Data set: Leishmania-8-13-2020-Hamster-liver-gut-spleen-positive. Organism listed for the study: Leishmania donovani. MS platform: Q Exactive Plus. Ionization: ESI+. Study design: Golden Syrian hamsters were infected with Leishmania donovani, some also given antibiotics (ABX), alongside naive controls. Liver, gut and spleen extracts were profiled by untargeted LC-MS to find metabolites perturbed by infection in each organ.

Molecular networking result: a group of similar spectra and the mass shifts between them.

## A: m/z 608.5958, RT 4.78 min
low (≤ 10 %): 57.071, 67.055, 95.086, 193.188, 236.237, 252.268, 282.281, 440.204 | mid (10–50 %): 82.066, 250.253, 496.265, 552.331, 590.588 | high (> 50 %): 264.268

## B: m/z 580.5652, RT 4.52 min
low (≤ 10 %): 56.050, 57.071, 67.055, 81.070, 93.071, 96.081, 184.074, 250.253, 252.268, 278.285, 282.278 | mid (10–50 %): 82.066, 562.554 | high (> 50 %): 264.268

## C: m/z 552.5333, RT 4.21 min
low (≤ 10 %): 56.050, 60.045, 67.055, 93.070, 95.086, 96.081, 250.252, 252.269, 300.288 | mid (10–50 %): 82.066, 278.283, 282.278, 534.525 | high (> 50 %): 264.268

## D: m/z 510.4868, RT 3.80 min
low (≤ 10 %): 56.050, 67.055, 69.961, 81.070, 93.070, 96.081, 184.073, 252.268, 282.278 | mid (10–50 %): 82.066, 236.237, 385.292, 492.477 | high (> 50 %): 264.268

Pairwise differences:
B vs C: delta m/z 28.032, +C2H4
B vs D: delta m/z 70.078, +C5H10
A vs B: delta m/z 28.031, +C2H4

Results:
C: Likely formula C35H69NO3 ([M+H]+, ion C35H70NO3+).
B: Lipid: Cer 18:1;O2/19:0 (C37H73NO3, [M+H]+).
D: [M+H]+ of Cer 18:1;O2/14:0, C32H63NO3 (rule-based lipid annotation).
A: Head-group and chain ions give ceramide: Cer 18:1;O2/21:0, C39H77NO3, [M+H]+.
